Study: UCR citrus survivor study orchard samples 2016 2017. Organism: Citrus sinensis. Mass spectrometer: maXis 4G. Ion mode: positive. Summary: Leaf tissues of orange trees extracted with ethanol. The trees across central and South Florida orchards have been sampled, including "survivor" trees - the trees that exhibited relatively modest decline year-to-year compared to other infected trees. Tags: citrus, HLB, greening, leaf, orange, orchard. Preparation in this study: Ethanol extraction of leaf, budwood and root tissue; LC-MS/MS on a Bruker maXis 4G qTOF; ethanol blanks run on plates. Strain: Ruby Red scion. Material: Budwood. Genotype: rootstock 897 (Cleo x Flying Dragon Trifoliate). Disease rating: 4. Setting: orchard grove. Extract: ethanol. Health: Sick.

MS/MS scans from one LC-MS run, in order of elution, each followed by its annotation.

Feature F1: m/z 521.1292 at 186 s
Dominant (over 50%): [273.0768 [C15H13O5+]]
Major (20 to 50%): [153.0192 [C7H5O4+]]
Minor (5 to 20%): [154.0220 / 274.0804]
Trace (up to 5%): [145.0516 / 147.0432 / 171.0300 / 207.0669 / 401.0706 / 521.1255 [C24H25O13+ precursor]]
Annotation?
The ion is C24H25O13+. Likely class: Flavonoids.

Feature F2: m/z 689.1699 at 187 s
Dominant (over 50%): [689.1684 [C30H34NaO17+ precursor]]
Major (20 to 50%): [295.0576 [C15H12NaO5+]]
Minor (5 to 20%): [205.0487 [C9H10NaO4+] / 207.0643 [C9H12NaO4+] / 296.0552 [C13H12O8+•] / 353.1052 / 355.1083 / 417.0963 [C22H18NaO7+] / 471.1551 / 472.1521 / 605.1806 / 645.1937]
Trace (up to 5%): [85.0299 / 147.0671 / 175.0404 [C10H7O3+] / 275.0723 [C18H11O3+] / 373.1256 / 603.1696 [C27H32NaO14+ (C3H2O3 lost)]]
Best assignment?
The ion is C30H34NaO17+.

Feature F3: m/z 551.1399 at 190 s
Dominant (over 50%): [303.0872 [C16H15O6+]]
Major (20 to 50%): [153.0187 [C7H5O4+]]
Minor (5 to 20%): [171.0291 [C7H7O5+] / 177.0533 / 179.0346 [C9H7O4+] / 304.0910 / 401.0794 / 551.1418 [C25H27O14+ precursor]]
Trace (up to 5%): [145.0262 / 145.0496 / 149.0591 / 151.0760 / 159.0268 / 178.0560 / 207.0686 / 305.0941 / 371.1499]
Which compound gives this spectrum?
Likely formula C25H26O14 ([M+H]+, ion C25H27O14+).
Chance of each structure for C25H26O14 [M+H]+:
COc1ccc(C2CC(=O)c3c(O)cc(OC4OC(COC(=O)CC(=O)O)C(O)C(O)C4O)cc3O2)cc1O (in silico), p=19%
not listed, p=81%

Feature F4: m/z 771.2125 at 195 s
Dominant (over 50%): [177.0550 [C10H9O3+] / 771.2116 [C37H39O18+ precursor]]
Major (20 to 50%): [325.0726 [C18H13O6+] / 457.1118 / 753.2014 [C37H37O17+ (H2O lost)]]
Minor (5 to 20%): [145.0286 [C9H5O2+] / 294.0478 / 337.0682 / 355.0809 [C19H15O7+] / 379.0826 [C21H15O7+] / 421.0969 [C16H21O13+] / 439.0997 / 458.1257 / 475.1236 [C23H23O11+] / 651.1758 [C33H31O14+] / 717.1854 [C37H33O15+ (3 H2O lost)] / 735.1872 / 754.2080]
Best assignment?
The ion is C37H39O18+.

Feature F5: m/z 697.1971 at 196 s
Dominant (over 50%): [301.0711 [C16H13O6+] / 303.0866 [C16H15O6+]]
Major (20 to 50%): [695.1826]
Minor (5 to 20%): [85.0286 [C4H5O2+] / 127.0415 / 145.0524 / 153.0171 / 177.0568 / 178.0582 / 189.0419 / 207.0647 / 249.0658 / 286.0500 / 302.0739 / 304.0896 / 551.1434 [C25H27O14+] / 552.1450 / 697.2065 [C31H37O18+ precursor]]
What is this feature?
Likely formula C31H36O18 ([M+H]+, ion C31H37O18+). Likely class: Flavonoids.
Chance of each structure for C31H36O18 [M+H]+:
COc1ccc(C2CC(=O)c3c(O)cc(OC4OC(COC(=O)CC(=O)O)C(O)C(O)C4OC4OC(C)C(O)C(O)C4O)cc3O2)cc1O (in silico), p=15%
COc1cc(C2CC(=O)c3c(O)cc(OC4OC(COC(=O)CC(=O)O)C(O)C(O)C4OC4OC(C)C(O)C(O)C4O)cc3O2)ccc1O (in silico), p=4%
not listed, p=81%

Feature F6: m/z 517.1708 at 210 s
Dominant (over 50%): [337.1077 [C20H17O5+] / 355.1178 [C20H19O6+] / 517.1718 [C26H29O11+ precursor]]
Major (20 to 50%): [137.0624 / 201.0574 / 262.0607 / 305.0775 / 325.1074 [C19H17O5+] / 338.1118]
Minor (5 to 20%): [213.0552 [C13H9O3+] / 263.0705 [C17H11O3+] / 265.0863 [C17H13O3+] / 277.0420 / 277.0824 / 290.0569 [C18H10O4+•] / 307.1003 / 339.1249 [C20H19O5+] / 356.1269 [C20H20O6+•]]
Identity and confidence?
The ion is C26H29O11+.

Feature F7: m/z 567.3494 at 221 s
Dominant (over 50%): [567.3501 [C27H47N6O7+ precursor]]
Minor (5 to 20%): [185.0933 [C8H13N2O3+] / 224.1031 [C10H14N3O3+] / 242.1152 [C10H16N3O4+] / 327.2036 [C15H27N4O4+] / 355.1966 [C11H27N6O7+] / 426.2729 [C20H36N5O5+] / 454.2679 [C21H36N5O6+]]
Trace (up to 5%): [157.0966 / 167.0800 / 196.1094 [C9H14N3O2+] / 243.1198 / 328.2074 / 356.2035 / 427.2786 / 455.2744 / 539.3582 [C26H47N6O6+ (CO lost)] / 540.3609]
What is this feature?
Likely formula C27H46N6O7 ([M+H]+, ion C27H47N6O7+). Likely class: Carboxylic acids and derivatives.
Chance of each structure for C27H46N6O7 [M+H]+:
Cyclo(glycylleucylvalylleucylprolylseryl), CC(C)CC1N=C(O)C(C(C)C)N=C(O)C(CC(C)C)N=C(O)CN=C(O)C(CO)N=C(O)C2CCCN2C1=O, p=9%
CCC(C)C1NC(=O)CNC(=O)C(CO)NC(=O)C2CCCN2C(=O)C(C(C)CC)NC(=O)C(C(C)C)NC1=O (in silico), p=6%
not listed, p=85%

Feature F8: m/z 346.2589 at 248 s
Dominant (over 50%): [195.1370 / 213.1486 [C12H21O3+] / 275.2003 [C18H27O2+ (H9NO3 lost)]]
Major (20 to 50%): [133.1021 [C10H13+] / 293.2109 [C18H29O3+ (2 H2O + NH3 lost)]]
Minor (5 to 20%): [81.0686 / 107.0876 / 123.1198 / 125.1329 [C9H17+] / 139.0972 / 145.1054 / 149.1321 [C11H17+] / 165.1345 / 172.1041 / 179.1448 / 189.1115 / 276.2117 / 323.0321]
What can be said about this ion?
The ion is C18H36NO5+.

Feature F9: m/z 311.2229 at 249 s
Dominant (over 50%): [275.2008 [C18H27O2+ (2 H2O lost)]]
Major (20 to 50%): [147.1182 [C11H15+] / 195.1408 / 293.2142]
Minor (5 to 20%): [105.0697 [C8H9+] / 119.0882 / 123.0446 [C7H7O2+] / 131.0862 [C10H11+] / 133.1023 [C10H13+] / 135.0856 / 135.1167 [C10H15+] / 145.1055 / 152.1523 / 173.1361 / 239.1750 / 269.0894 / 275.1432 / 293.1792]
Identity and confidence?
The ion is C18H31O4+.

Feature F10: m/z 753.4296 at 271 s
Dominant (over 50%): [753.4292 [C38H57N8O8+ precursor]]
Major (20 to 50%): [226.1198 [C10H16N3O3+]]
Minor (5 to 20%): [198.1230 [C7H14N6O+•] / 217.1364 / 245.1282 / 339.2033 / 396.2246 [C18H30N5O5+] / 470.2452 [C29H32N3O3+] / 509.3053 / 510.3080 / 640.3433]
Trace (up to 5%): [227.1219 / 311.2077 / 368.2319 / 397.2268 / 481.3164 / 583.3270 / 612.3460]
Best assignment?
Likely formula C38H56N8O8 ([M+H]+, ion C38H57N8O8+).

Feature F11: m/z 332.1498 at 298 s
Dominant (over 50%): [149.0597 [C9H9O2+]]
Minor (5 to 20%): [105.0217 / 107.0862 [C8H11+] / 150.0626 / 153.1327 / 163.0384 / 177.0474 / 197.0350 / 201.1296 / 215.0302 / 215.0774 / 216.1157 / 228.9137 / 284.1134 / 289.8844 / 291.9385 / 297.1769]
Trace (up to 5%): [249.0831]
Which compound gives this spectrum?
The ion is C18H22NO5+.

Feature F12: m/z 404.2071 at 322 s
Dominant (over 50%): [105.0698 [C8H9+] / 121.0652 [C8H9O+] / 387.1811 [C22H27O6+ (NH3 lost)]]
Major (20 to 50%): [267.1234 [C14H19O5+] / 388.1807]
Minor (5 to 20%): [93.0698 [C7H9+] / 106.0733 / 122.0680 / 129.0536 / 147.0663 [C6H11O4+]]
Trace (up to 5%): [79.0548 / 111.0433 / 127.0400 / 175.0428 / 249.1108 / 268.1246 / 373.0945 / 389.1830]
What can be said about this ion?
Likely formula C22H26O6 ([M+NH4]+, ion C22H30NO6+).
Chance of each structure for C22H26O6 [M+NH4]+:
Cc1ccc(C2OC3COC(c4ccc(C)cc4)OC3C(C(O)CO)O2)cc1, p=47%
Cc1cccc(C2OC3COC(c4cccc(C)c4)OC3C(C(O)CO)O2)c1, p=6%
Cc1ccccc1C1OC2COC(c3ccccc3C)OC2C(C(O)CO)O1, p=5%
Cc1ccc(C2OCC(C3OC(c4ccc(C)cc4)OC3C(O)CO)O2)cc1, p=4%
not listed, p=38%

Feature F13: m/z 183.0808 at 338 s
Dominant (over 50%): [183.0802 [C13H11O+ precursor]]
Major (20 to 50%): [105.0331 [C7H5O+ benzoyl]]
Minor (5 to 20%): [159.9690]
Trace (up to 5%): [84.9606 / 97.9684 / 106.0367 / 131.9702 / 141.9608 / 158.9675 / 159.9440 / 161.0416 / 162.0087 / 168.0448 / 177.9825 / 180.0199]
Identity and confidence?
Best structure, with high confidence: Benzophenone, O=C(c1ccccc1)c1ccccc1 (C13H10O, [M+H]+).
Chance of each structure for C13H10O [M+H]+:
Benzophenone, O=C(c1ccccc1)c1ccccc1, p=92%
not listed, p=8%

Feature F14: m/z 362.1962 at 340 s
Dominant (over 50%): [193.0505 [C10H9O4+]]
Major (20 to 50%): [135.1172 [C10H15+] / 153.1278 [C10H17O+]]
Minor (5 to 20%): [136.1200 / 178.0257 / 194.0548 / 327.1609 [C20H23O4+ (H2O + NH3 lost)]]
Trace (up to 5%): [107.0848 / 133.0302 / 205.0509 / 219.0638]
Identity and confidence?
Likely formula C20H24O5 ([M+NH4]+, ion C20H28NO5+).

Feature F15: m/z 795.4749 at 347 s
Dominant (over 50%): [795.4778 [C41H63N8O8+ precursor]]
Minor (5 to 20%): [217.1354 [C13H17N2O+] / 262.1201 / 342.1773 [C14H24N5O5+] / 359.1692 / 456.2271 / 541.3118 / 542.3112 / 569.3106 / 682.3952]
Trace (up to 5%): [138.1261 / 302.1463 [C11H20N5O5+] / 472.2561 [C24H34N5O5+] / 570.3145 / 654.3876 / 683.4127 / 767.4824 [C40H63N8O7+ (CO lost)] / 768.4790]
Identity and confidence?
[M+H]+ of C41H62N8O8; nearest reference CC(C)CC1NC(=O)CNC(=O)CNC(=O)C(Cc2ccccc2)NC(=O)C2CCCN2C(=O)C2CCCN2C(=O)C(CC(C)C)NC(=O)C(CC(C)C)NC1=O, or a close isomer.

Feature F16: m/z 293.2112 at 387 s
Dominant (over 50%): [275.2016 [C18H27O2+ (H2O lost)] / 293.2111 [C18H29O3+ precursor]]
Minor (5 to 20%): [91.0580 / 105.0712 [C8H9+] / 107.0838 / 131.0865 [C10H11+] / 135.0670 / 136.0893 / 137.1121 / 148.0915 / 149.0947 / 159.1058 / 161.1077 / 191.1392 / 197.1449 / 257.1905 [C18H25O+ (2 H2O lost)] / 275.1292 / 276.2030]
What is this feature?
The ion is C18H29O3+.

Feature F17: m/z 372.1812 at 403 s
Dominant (over 50%): [203.0347 [C11H7O4+]]
Major (20 to 50%): [153.1281 [C10H17O+]]
Minor (5 to 20%): [135.1167 [C10H15+] / 204.0383 / 215.0349 [C12H7O4+] / 337.1434 [C21H21O4+ (H2O + NH3 lost)]]
Trace (up to 5%): [81.0714 / 93.0697 / 107.0858 / 147.0424 / 154.1310 / 216.0410]
What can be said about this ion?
Likely formula C21H22O5 ([M+NH4]+, ion C21H26NO5+).
Chance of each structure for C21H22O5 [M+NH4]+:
Epoxybergamottin, CC(=CCOc1c2ccoc2cc2oc(=O)ccc12)CCC1OC1(C)C, p=17%
not listed, p=83%

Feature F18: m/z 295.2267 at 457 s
Dominant (over 50%): [277.2165 [C18H29O2+ (H2O lost)]]
Major (20 to 50%): [165.1240]
Minor (5 to 20%): [83.0859 [C6H11+] / 90.9781 / 136.0087 / 139.1484 [C10H19+] / 161.1315 / 162.9924 / 226.9586 / 232.2044 / 232.9083 / 245.9917 / 251.2335 / 259.2089 / 277.1784 / 278.2195 / 283.8960 / 293.2110]
Annotation?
Likely formula C18H30O3 ([M+H]+, ion C18H31O3+).
Chance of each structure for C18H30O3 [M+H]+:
8-(5-hexylfuran-2-yl)octanoic acid, CCCCCCc1ccc(CCCCCCCC(=O)O)o1, p=25%
not listed, p=75%
